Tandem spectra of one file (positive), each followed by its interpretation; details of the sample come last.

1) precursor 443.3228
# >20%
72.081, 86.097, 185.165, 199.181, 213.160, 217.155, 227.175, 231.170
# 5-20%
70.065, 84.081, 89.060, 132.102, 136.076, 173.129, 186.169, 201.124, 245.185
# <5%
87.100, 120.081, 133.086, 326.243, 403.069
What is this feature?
Ion C22H43N4O5+, likely [M+H]+ of C22H42N4O5; structure open. Likely class: Polypeptides. RT 176 s.
Assigned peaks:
  70.065 = C4H8N+
  72.081 = C4H10N+
  84.081 = C5H10N+
  86.097 = C5H12N+
  132.102 = C6H14NO2+
  136.076 = C8H10NO+
  173.129 = C8H17N2O2+
  185.165 = C10H21N2O+
  199.181 = C11H23N2O+
  201.124 = C9H17N2O3+
  213.160 = C11H21N2O2+
  217.155 = C10H21N2O3+
  227.175 = C12H23N2O2+
  231.170 = C11H23N2O3+
  245.185 = C12H25N2O3+
  326.243 = C17H32N3O3+

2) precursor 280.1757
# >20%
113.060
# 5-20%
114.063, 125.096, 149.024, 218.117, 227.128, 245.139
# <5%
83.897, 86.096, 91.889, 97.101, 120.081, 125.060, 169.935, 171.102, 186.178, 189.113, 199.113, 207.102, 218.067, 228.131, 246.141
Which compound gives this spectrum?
Ion C12H26NO6+, likely [M+NH4]+ of C12H22O6; structure open. RT 177 s.
Assigned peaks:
  113.060 = C6H9O2+
  125.096 = C8H13O+
  189.113 = C9H17O4+ (loss of C3H9NO2)
  227.128 = C12H19O4+ (loss of 2 H2O + NH3)
  245.139 = C12H21O5+ (loss of H2O + NH3)

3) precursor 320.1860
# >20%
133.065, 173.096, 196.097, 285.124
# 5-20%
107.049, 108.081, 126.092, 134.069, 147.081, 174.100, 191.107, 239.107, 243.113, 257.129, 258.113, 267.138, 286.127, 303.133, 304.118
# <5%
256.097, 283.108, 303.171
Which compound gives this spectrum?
Ion formula C18H26NO4+; adduct and structure open. RT 180 s.
Assigned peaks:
  107.049 = C7H7O+
  133.065 = C9H9O+
  147.081 = C10H11O+
  173.096 = C12H13O+
  191.107 = C12H15O2+
  196.097 = C10H14NO3+
  239.107 = C16H15O2+ (loss of C2H11NO2)
  258.113 = C15H16NO3+ (loss of C3H10O)
  267.138 = C18H19O2+ (loss of 2 H2O + NH3)

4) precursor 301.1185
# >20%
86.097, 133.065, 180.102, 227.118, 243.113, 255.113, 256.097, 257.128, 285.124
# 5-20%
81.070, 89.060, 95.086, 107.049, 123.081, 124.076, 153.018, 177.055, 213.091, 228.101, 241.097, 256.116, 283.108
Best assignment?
Ion formula probably C16H17N2O4+. RT 181 s.
Assigned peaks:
  81.070 = C6H9+
  95.086 = C7H11+
  107.049 = C7H7O+
  123.081 = C8H11O+
  124.076 = C7H10NO+
  133.065 = C9H9O+
  153.018 = C7H5O4+
  177.055 = C10H9O3+
  180.102 = C10H14NO2+
  213.091 = C14H13O2+ (loss of C2H4N2O2)
  227.118 = C14H15N2O+ (loss of C2H2O3)
  228.101 = C14H14NO2+ (loss of C2H3NO2)
  241.097 = C14H13N2O2+ (loss of C2H4O2)
  243.113 = C14H15N2O2+ (loss of C2H2O2)
  255.113 = C15H15N2O2+ (loss of CH2O2)
  256.097 = C15H14NO3+ (loss of CH3NO)
  257.128 = C15H17N2O2+ (loss of CO2)
  283.108 = C16H15N2O3+ (loss of H2O)

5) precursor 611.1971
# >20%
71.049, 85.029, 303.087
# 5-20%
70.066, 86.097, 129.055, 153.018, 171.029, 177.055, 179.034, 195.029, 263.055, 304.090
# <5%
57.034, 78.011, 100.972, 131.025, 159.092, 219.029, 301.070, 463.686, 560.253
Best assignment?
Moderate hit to Neohesperidin, COc1ccc(C2CC(=O)c3c(O)cc(OC4OC(CO)C(O)C(O)C4OC4OC(C)C(O)C(O)C4O)cc3O2)cc1O; C28H34O15 as [M+H]+. The formula is firmer than the structure. Ambiguous: Hesperidin (COc1ccc(C2CC(=O)c3c(O)cc(OC4OC(COC5OC(C)C(O)C(O)C5O)C(O)C(O)C4O)cc3O2)cc1O) fits too. Belongs to Flavonoids. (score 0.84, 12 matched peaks). RT 182 s.
Assigned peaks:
  57.034 = C3H5O+
  71.049 = C4H7O+
  85.029 = C4H5O2+
  129.055 = C6H9O3+
  153.018 = C7H5O4+
  171.029 = C7H7O5+
  177.055 = C10H9O3+
  179.034 = C9H7O4+
  195.029 = C9H7O5+
  219.029 = C11H7O5+
  263.055 = C13H11O6+
  303.087 = C16H15O6+

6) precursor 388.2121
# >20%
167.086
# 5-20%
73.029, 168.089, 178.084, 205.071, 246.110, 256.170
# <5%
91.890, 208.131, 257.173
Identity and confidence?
Ion formula C22H30NO5+; adduct and structure open. RT 202 s.
Assigned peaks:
  73.029 = C3H5O2+
  167.086 = C13H11+
  256.170 = C17H22NO+

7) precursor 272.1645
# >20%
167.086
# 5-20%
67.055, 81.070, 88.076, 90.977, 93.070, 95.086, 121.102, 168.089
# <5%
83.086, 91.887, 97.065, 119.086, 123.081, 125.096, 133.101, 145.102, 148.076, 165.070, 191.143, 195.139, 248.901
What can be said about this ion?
Ion formula C17H22NO2+; adduct and structure open. Likely class: Benzene and substituted derivatives. RT 211 s.
Structure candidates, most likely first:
  Diphenhydramine-N-oxide, C[N+](C)([O-])CCOC(c1ccccc1)c1ccccc1 as [M+H]+, p=30%
  (4-phenylphenyl)methyl butanoate, CCCC(=O)OCc1ccc(-c2ccccc2)cc1 as [M+NH4]+, p=16%
  benzhydryl 2-methylpropanoate, CC(C)C(=O)OC(c1ccccc1)c1ccccc1 as [M+NH4]+, p=5%
  none of these, p=49%
Assigned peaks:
  67.055 = C5H7+
  81.070 = C6H9+
  93.070 = C7H9+
  95.086 = C7H11+
  97.065 = C6H9O+
  121.102 = C9H13+
  123.081 = C8H11O+
  145.102 = C11H13+
  167.086 = C13H11+
  195.139 = C12H19O2+ (loss of C5H3N)

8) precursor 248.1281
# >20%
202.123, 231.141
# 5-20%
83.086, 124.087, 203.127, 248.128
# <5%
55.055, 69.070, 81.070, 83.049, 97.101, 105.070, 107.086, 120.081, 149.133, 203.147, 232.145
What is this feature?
Ion C14H18NO3+, likely [M+H]+ of C14H17NO3; structure open. Likely class: Carboxylic acids and derivatives. RT 213 s.
Assigned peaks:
  81.070 = C6H9+
  83.086 = C6H11+
  202.123 = C13H16NO+ (loss of CH2O2)
  248.128 = C14H18NO3+ (precursor)

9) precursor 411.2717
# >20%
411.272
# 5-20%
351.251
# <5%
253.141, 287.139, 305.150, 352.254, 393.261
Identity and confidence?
Ion C21H40NaO6+, likely [M+Na]+ of C21H40O6; structure open. RT 214 s.
Assigned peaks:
  253.141 = C12H22NaO4+
  351.251 = C19H36NaO4+ (loss of C2H4O2)
  393.261 = C21H38NaO5+ (loss of H2O)
  411.272 = C21H40NaO6+ (precursor)

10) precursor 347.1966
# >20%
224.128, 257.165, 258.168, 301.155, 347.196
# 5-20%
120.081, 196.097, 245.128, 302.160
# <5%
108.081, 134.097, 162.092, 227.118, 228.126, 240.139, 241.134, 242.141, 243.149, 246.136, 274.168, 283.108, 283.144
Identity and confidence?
Ion C19H27N2O4+, likely [M+H]+ of C19H26N2O4; structure open. RT 218 s.
Assigned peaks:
  120.081 = C8H10N+
  162.092 = C10H12NO+
  196.097 = C10H14NO3+
  224.128 = C12H18NO3+
  245.128 = C14H17N2O2+
  257.165 = C16H21N2O+ (loss of C3H6O3)
  301.155 = C17H21N2O3+ (loss of C2H6O)
  347.196 = C19H27N2O4+ (precursor)

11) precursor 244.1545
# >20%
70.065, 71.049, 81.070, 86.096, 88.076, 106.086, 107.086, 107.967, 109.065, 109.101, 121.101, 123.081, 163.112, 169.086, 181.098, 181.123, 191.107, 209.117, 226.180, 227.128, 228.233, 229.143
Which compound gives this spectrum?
Ion formula C12H22NO4+; adduct and structure open. RT 219 s.
Assigned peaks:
  71.049 = C4H7O+
  81.070 = C6H9+
  107.086 = C8H11+
  109.065 = C7H9O+
  109.101 = C8H13+
  121.101 = C9H13+
  123.081 = C8H11O+
  163.112 = C11H15O+ (loss of CH7NO3)
  169.086 = C9H13O3+ (loss of C3H9NO)
  181.123 = C11H17O2+ (loss of CH5NO2)
  191.107 = C12H15O2+ (loss of 2 H2O + NH3)
  209.117 = C12H17O3+ (loss of H2O + NH3)
  227.128 = C12H19O4+ (loss of NH3)

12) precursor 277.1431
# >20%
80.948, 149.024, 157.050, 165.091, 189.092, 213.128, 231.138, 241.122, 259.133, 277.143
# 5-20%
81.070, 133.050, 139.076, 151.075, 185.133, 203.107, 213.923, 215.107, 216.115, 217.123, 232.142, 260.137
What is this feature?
Ion C16H21O4+, likely [M+H]+ of C16H20O4; structure open. RT 222 s.
Structure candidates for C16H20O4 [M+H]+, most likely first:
  CC1=C(C)C(=O)C(CCC2(C)CCC(=O)O2)=C(C)C1=O, p=8%
  CC(=CCC1=C(C)C(=O)C(C)=C(C)C1=O)CCC(=O)O, p=8%
  none of these, p=84%
Assigned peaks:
  81.070 = C6H9+
  133.050 = C5H9O4+
  139.076 = C8H11O2+
  149.024 = C8H5O3+
  151.075 = C9H11O2+
  157.050 = C7H9O4+
  165.091 = C10H13O2+
  185.133 = C14H17+ (loss of C2H4O4)
  189.092 = C12H13O2+ (loss of C4H8O2)
  203.107 = C13H15O2+ (loss of C3H6O2)
  213.128 = C15H17O+ (loss of CH2O2 + H2O)
  215.107 = C14H15O2+ (loss of C2H6O2)
  216.115 = C14H16O2+•
  217.123 = C14H17O2+ (loss of C2H4O2)
  231.138 = C15H19O2+ (loss of CH2O2)
  241.122 = C16H17O2+ (loss of 2 H2O)
  259.133 = C16H19O3+ (loss of H2O)
  277.143 = C16H21O4+ (precursor)

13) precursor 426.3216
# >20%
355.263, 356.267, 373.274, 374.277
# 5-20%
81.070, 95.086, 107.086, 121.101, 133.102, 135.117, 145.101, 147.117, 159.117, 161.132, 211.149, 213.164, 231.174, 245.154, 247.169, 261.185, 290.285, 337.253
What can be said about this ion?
Ion formula C24H44NO5+; adduct and structure open. Likely class: Steroids and steroid derivatives. RT 230 s.
Assigned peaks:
  81.070 = C6H9+
  95.086 = C7H11+
  107.086 = C8H11+
  121.101 = C9H13+
  133.102 = C10H13+
  135.117 = C10H15+
  145.101 = C11H13+
  147.117 = C11H15+
  159.117 = C12H15+
  161.132 = C12H17+
  211.149 = C16H19+
  213.164 = C16H21+
  231.174 = C16H23O+
  290.285 = C20H36N+
  337.253 = C24H33O+ (loss of H11NO4)
  355.263 = C24H35O2+ (loss of H9NO3)
  373.274 = C24H37O3+ (loss of 2 H2O + NH3)

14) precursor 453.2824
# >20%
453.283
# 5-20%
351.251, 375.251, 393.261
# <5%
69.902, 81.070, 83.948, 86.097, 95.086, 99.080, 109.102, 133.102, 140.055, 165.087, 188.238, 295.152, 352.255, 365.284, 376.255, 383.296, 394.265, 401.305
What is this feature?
Ion C23H42NaO7+, likely [M+Na]+ of C23H42O7; structure open. RT 240 s.
Assigned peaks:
  81.070 = C6H9+
  95.086 = C7H11+
  99.080 = C6H11O+
  109.102 = C8H13+
  133.102 = C10H13+
  295.152 = C14H24NaO5+
  351.251 = C19H36NaO4+
  375.251 = C21H36NaO4+ (loss of C2H6O3)
  393.261 = C21H38NaO5+ (loss of C2H4O2)
  453.283 = C23H42NaO7+ (precursor)

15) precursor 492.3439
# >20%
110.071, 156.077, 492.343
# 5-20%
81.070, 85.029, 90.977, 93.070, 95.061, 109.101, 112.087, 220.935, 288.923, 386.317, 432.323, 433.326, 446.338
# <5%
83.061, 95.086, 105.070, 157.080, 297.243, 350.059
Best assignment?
Ion formula C27H46N3O5+; adduct and structure open. Likely class: Carboxylic acids and derivatives. RT 244 s.
Assigned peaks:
  81.070 = C6H9+
  83.061 = C4H7N2+
  85.029 = C4H5O2+
  93.070 = C7H9+
  95.061 = C5H7N2+
  95.086 = C7H11+
  105.070 = C8H9+
  109.101 = C8H13+
  110.071 = C5H8N3+
  112.087 = C5H10N3+
  156.077 = C6H10N3O2+
  297.243 = C18H33O3+
  386.317 = C24H40N3O+
  432.323 = C25H42N3O3+ (loss of C2H4O2)
  446.338 = C26H44N3O3+ (loss of CH2O2)
  492.343 = C27H46N3O5+ (precursor)

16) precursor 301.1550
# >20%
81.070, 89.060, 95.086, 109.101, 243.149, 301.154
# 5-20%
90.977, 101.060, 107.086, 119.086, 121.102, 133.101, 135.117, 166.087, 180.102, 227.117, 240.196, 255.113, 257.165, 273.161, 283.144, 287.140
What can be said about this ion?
Ion formula probably C17H21N2O3+. RT 245 s.
Assigned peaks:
  81.070 = C6H9+
  95.086 = C7H11+
  101.060 = C5H9O2+
  107.086 = C8H11+
  109.101 = C8H13+
  119.086 = C9H11+
  121.102 = C9H13+
  133.101 = C10H13+
  135.117 = C10H15+
  166.087 = C9H12NO2+
  180.102 = C10H14NO2+
  243.149 = C15H19N2O+ (loss of C2H2O2)
  255.113 = C15H15N2O2+ (loss of C2H6O)
  257.165 = C16H21N2O+ (loss of CO2)
  273.161 = C16H21N2O2+ (loss of CO)
  283.144 = C17H19N2O2+ (loss of H2O)
  287.140 = C16H19N2O3+ (loss of CH2)
  301.154 = C17H21N2O3+ (precursor)

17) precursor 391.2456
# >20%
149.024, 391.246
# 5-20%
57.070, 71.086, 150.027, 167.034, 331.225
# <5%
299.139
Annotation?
Ion C21H36NaO5+, likely [M+Na]+ of C21H36O5; structure open. RT 248 s.
Structure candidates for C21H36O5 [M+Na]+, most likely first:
  1,2r-diacetoxy-4r-hydroxy-n-heptadeca-16-yne, C#CCCCCCCCCCCCC(O)CC(COC(C)=O)OC(C)=O, p=10%
  [(2R,4R)-2-acetyloxy-1-hydroxyheptadec-16-yn-4-yl] acetate, C#CCCCCCCCCCCCC(CC(CO)OC(C)=O)OC(C)=O, p=10%
  1,4r-diacetoxy-2r-hydroxy-n-heptadec-16-yne, C#CCCCCCCCCCCCC(CC(O)COC(C)=O)OC(C)=O, p=4%
  none of these, p=76%
Assigned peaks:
  57.070 = C4H9+
  71.086 = C5H11+
  149.024 = C8H5O3+
  167.034 = C8H7O4+
  331.225 = C19H32NaO3+ (loss of C2H4O2)
  391.246 = C21H36NaO5+ (precursor)

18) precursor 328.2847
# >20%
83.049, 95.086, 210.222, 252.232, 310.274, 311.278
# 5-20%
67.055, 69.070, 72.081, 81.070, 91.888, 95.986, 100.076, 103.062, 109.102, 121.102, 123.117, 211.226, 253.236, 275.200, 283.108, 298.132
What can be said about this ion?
Ion formula C19H38NO3+; adduct and structure open. RT 249 s.
Assigned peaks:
  67.055 = C5H7+
  69.070 = C5H9+
  72.081 = C4H10N+
  81.070 = C6H9+
  83.049 = C5H7O+
  95.086 = C7H11+
  100.076 = C5H10NO+
  109.102 = C8H13+
  121.102 = C9H13+
  123.117 = C9H15+
  210.222 = C14H28N+
  252.232 = C16H30NO+ (loss of C3H8O2)
  310.274 = C19H36NO2+ (loss of H2O)

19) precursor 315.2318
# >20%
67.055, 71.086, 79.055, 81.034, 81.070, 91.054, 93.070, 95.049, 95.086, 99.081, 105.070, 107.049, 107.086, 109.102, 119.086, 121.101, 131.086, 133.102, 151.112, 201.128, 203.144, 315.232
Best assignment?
Ion formula C21H31O2+; adduct and structure open. RT 252 s.
Assigned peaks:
  67.055 = C5H7+
  71.086 = C5H11+
  79.055 = C6H7+
  81.034 = C5H5O+
  81.070 = C6H9+
  91.054 = C7H7+
  93.070 = C7H9+
  95.049 = C6H7O+
  95.086 = C7H11+
  99.081 = C6H11O+
  105.070 = C8H9+
  107.049 = C7H7O+
  107.086 = C8H11+
  109.102 = C8H13+
  119.086 = C9H11+
  121.101 = C9H13+
  131.086 = C10H11+
  133.102 = C10H13+
  151.112 = C10H15O+
  201.128 = C14H17O+
  203.144 = C14H19O+
  315.232 = C21H31O2+ (precursor)

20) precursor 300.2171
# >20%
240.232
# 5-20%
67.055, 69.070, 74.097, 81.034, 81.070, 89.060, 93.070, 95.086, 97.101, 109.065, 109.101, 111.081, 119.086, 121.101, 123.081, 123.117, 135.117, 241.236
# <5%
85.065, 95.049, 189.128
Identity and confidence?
Ion formula probably C16H30NO4+. RT 253 s.
Assigned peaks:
  67.055 = C5H7+
  69.070 = C5H9+
  81.034 = C5H5O+
  81.070 = C6H9+
  85.065 = C5H9O+
  93.070 = C7H9+
  95.049 = C6H7O+
  95.086 = C7H11+
  97.101 = C7H13+
  109.065 = C7H9O+
  109.101 = C8H13+
  111.081 = C7H11O+
  119.086 = C9H11+
  121.101 = C9H13+
  123.081 = C8H11O+
  123.117 = C9H15+
  135.117 = C10H15+
  189.128 = C13H17O+

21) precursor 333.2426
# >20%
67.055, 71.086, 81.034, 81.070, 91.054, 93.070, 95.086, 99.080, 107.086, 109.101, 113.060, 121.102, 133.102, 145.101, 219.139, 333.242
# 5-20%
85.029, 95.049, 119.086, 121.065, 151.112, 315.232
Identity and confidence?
Ion formula C21H33O3+; adduct and structure open. RT 255 s.
Assigned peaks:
  67.055 = C5H7+
  71.086 = C5H11+
  81.034 = C5H5O+
  81.070 = C6H9+
  85.029 = C4H5O2+
  91.054 = C7H7+
  93.070 = C7H9+
  95.049 = C6H7O+
  95.086 = C7H11+
  99.080 = C6H11O+
  107.086 = C8H11+
  109.101 = C8H13+
  113.060 = C6H9O2+
  119.086 = C9H11+
  121.065 = C8H9O+
  121.102 = C9H13+
  133.102 = C10H13+
  145.101 = C11H13+
  151.112 = C10H15O+
  219.139 = C14H19O2+
  315.232 = C21H31O2+ (loss of H2O)
  333.242 = C21H33O3+ (precursor)

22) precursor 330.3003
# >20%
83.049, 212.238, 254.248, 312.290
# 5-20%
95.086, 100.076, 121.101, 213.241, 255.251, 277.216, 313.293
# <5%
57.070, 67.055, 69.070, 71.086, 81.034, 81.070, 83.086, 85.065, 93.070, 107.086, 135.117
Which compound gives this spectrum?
Ion C19H40NO3+, likely [M+H]+ of C19H39NO3; structure open. RT 261 s.
Assigned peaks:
  67.055 = C5H7+
  71.086 = C5H11+
  81.070 = C6H9+
  83.049 = C5H7O+
  83.086 = C6H11+
  85.065 = C5H9O+
  93.070 = C7H9+
  95.086 = C7H11+
  100.076 = C5H10NO+
  121.101 = C9H13+
  212.238 = C14H30N+
  254.248 = C16H32NO+ (loss of C3H8O2)
  312.290 = C19H38NO2+ (loss of H2O)

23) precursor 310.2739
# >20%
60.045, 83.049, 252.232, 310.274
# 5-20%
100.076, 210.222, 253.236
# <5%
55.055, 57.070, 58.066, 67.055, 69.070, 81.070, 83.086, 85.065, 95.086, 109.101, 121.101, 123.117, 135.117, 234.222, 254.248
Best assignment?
Ion formula C19H36NO2+; adduct and structure open. RT 264 s.
Assigned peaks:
  55.055 = C4H7+
  57.070 = C4H9+
  58.066 = C3H8N+
  60.045 = C2H6NO+
  67.055 = C5H7+
  69.070 = C5H9+
  81.070 = C6H9+
  83.049 = C5H7O+
  83.086 = C6H11+
  85.065 = C5H9O+
  95.086 = C7H11+
  100.076 = C5H10NO+
  109.101 = C8H13+
  121.101 = C9H13+
  123.117 = C9H15+
  135.117 = C10H15+
  210.222 = C14H28N+
  234.222 = C16H28N+ (loss of C3H8O2)
  252.232 = C16H30NO+ (loss of C3H6O)
  254.248 = C16H32NO+ (loss of C3H4O)
  310.274 = C19H36NO2+ (precursor)

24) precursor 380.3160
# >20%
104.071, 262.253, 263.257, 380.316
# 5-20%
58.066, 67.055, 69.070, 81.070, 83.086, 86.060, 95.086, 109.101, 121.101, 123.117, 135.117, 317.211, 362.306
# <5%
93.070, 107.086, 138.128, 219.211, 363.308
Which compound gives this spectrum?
Ion formula C23H42NO3+; adduct and structure open. RT 268 s.
Assigned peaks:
  58.066 = C3H8N+
  67.055 = C5H7+
  69.070 = C5H9+
  81.070 = C6H9+
  83.086 = C6H11+
  86.060 = C4H8NO+
  93.070 = C7H9+
  95.086 = C7H11+
  104.071 = C4H10NO2+
  109.101 = C8H13+
  121.101 = C9H13+
  123.117 = C9H15+
  135.117 = C10H15+
  138.128 = C9H16N+
  219.211 = C16H27+
  262.253 = C18H32N+
  362.306 = C23H40NO2+ (loss of H2O)
  380.316 = C23H42NO3+ (precursor)

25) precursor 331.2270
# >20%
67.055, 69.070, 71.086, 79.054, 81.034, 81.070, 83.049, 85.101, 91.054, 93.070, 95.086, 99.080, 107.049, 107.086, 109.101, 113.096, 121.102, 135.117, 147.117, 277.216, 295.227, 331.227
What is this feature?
Ion formula C21H31O3+; adduct and structure open. RT 271 s.
Assigned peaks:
  67.055 = C5H7+
  69.070 = C5H9+
  71.086 = C5H11+
  79.054 = C6H7+
  81.034 = C5H5O+
  81.070 = C6H9+
  83.049 = C5H7O+
  85.101 = C6H13+
  91.054 = C7H7+
  93.070 = C7H9+
  95.086 = C7H11+
  99.080 = C6H11O+
  107.049 = C7H7O+
  107.086 = C8H11+
  109.101 = C8H13+
  113.096 = C7H13O+
  121.102 = C9H13+
  135.117 = C10H15+
  147.117 = C11H15+
  277.216 = C18H29O2+ (loss of C3H2O)
  331.227 = C21H31O3+ (precursor)
